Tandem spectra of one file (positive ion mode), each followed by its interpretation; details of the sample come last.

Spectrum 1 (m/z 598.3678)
+++, 20-100%:
598.3677 [C26H48N9O7+ (precursor)]
++, 5-20%:
229.1549 [C11H21N2O3+] 581.3439 [C26H45N8O7+ (loss of NH3)] 485.2845 [C20H37N8O6+ (loss of C6H11NO)] 70.0660 [C4H8N+] 582.3463 353.1942 [C15H25N6O4+] 486.2868
+, 0-5%:
230.1587 580.3583 [C26H46N9O6+ (loss of H2O)] 284.1708 [C11H26NO7+] 370.2206 [C15H28N7O4+] 127.0983 [C5H11N4+] 324.1683
ID: C26H48N9O7+; most likely C26H47N9O7 as [M+H]+. No structure assigned. Likely class: Polypeptides. (p = 0.94). Eluted at 9.2 min.

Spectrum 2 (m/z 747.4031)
+++, 20-100%:
747.4042 [C35H55N8O10+ (precursor)] 293.1246 183.1497 [C10H19N2O+] 455.2872 211.1445 [C11H19N2O2+]
++, 5-20%:
251.1030 [C12H15N2O4+] 70.0660 [C4H8N+] 634.3212 [C29H44N7O9+ (loss of C6H11NO)] 611.3931 294.1272 112.0873 [C5H10N3+] 456.2901
+, 0-5%:
648.3348 358.2352
ID: C35H55N8O10+; most likely C35H54N8O10 as [M+H]+. No structure assigned. Likely class: Carboxylic acids and derivatives. (p = 0.92). Eluted at 11.0 min.

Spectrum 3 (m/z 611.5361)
+++, 20-100%:
115.0871 [C5H11N2O+] 351.3015 [C21H39N2O2+]
++, 5-20%:
369.3119 [C21H41N2O3+] 70.0660 [C4H8N+] 370.3130 611.5354 [C36H71N2O5+ (precursor)] 333.2892
ID: C36H71N2O5+; most likely C36H70N2O5 as [M+H]+. No structure assigned. Likely class: Carboxylic acids and derivatives. (p = 0.95). Eluted at 16.2 min.
Possible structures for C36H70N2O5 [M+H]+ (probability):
- CCCCCCCCCCCCCC(CC(=O)NC(CCCN)C(=O)O)OC(=O)CCCCCCCCCCCC(C)C (in silico) (0.08)
- CC(C)CCCCCCCCCCCC(=O)OC(CCCCCCCCCCC(C)C)CC(=O)NC(CCCN)C(=O)O (in silico) (0.03)
- something else (0.89)

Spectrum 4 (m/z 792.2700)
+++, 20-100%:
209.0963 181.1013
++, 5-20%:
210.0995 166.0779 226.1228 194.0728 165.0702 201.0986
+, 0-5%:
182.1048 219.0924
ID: No annotation. Eluted at 11.6 min.

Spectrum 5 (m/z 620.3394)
+++, 20-100%:
293.1244 620.3405 [C29H46N7O8+ (precursor)] 251.1031 [C12H15N2O4+] 211.1440
++, 5-20%:
183.1496 [C10H19N2O+] 521.2732 [C24H37N6O7+ (loss of C5H9NO)] 328.2231 70.0659 [C4H8N+] 294.1280 484.3252 [C22H42N7O5+ (loss of C7H4O3)] 112.0873 [C5H10N3+] 148.0871 [C8H10N3+] 475.2673 [C23H35N6O5+ (loss of C6H11NO3)] 329.2277
ID: C29H46N7O8+; most likely C29H45N7O8 as [M+H]+. No structure assigned. Likely class: Carboxylic acids and derivatives. (p = 0.97). Eluted at 10.3 min.

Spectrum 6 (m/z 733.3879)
+++, 20-100%:
733.3882 [C34H53N8O10+ (precursor)] 293.1245 183.1495 [C10H19N2O+] 441.2724 211.1444 [C11H19N2O2+] 251.1030 [C12H15N2O4+]
++, 5-20%:
634.3204 [C29H44N7O9+ (loss of C5H9NO)] 294.1277 70.0660 [C4H8N+] 597.3730 [C27H49N8O7+ (loss of C7H4O3)] 112.0875 [C5H10N3+] 442.2754 635.3242 344.2191 [C16H30N3O5+]
ID: C34H53N8O10+; most likely C34H52N8O10 as [M+H]+. No structure assigned. (p = 0.93). Eluted at 10.8 min.

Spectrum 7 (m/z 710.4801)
+++, 20-100%:
84.0815 [C5H10N+] 100.1127 [C6H14N+] 312.2289 [C16H30N3O3+] 413.2763 553.4069 241.1912 [C13H25N2O2+] 597.3968 [C29H53N6O7+ (loss of C6H11NO)] 313.2300 551.3908 156.1022 [C8H14NO2+] 598.4016
++, 5-20%:
554.4120 [C25H56N5O8+ (loss of C10H8N2)] 424.2934 197.1650 [C11H21N2O+]
ID: C35H64N7O8+; most likely C35H63N7O8 as [M+H]+. No structure assigned. Likely class: Carboxylic acids and derivatives. (p = 0.91). Eluted at 13.8 min.

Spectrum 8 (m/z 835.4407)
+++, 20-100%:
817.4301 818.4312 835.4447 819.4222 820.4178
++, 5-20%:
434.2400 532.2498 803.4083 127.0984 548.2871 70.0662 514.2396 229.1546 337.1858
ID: Unknown. Eluted at 10.3 min.

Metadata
Organism: Theonella swinhoei
Acquired on: Q Exactive
Preparation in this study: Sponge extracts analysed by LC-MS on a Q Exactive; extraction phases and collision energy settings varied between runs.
Dataset: Theonella swinhoei (white chemotype)
MassIVE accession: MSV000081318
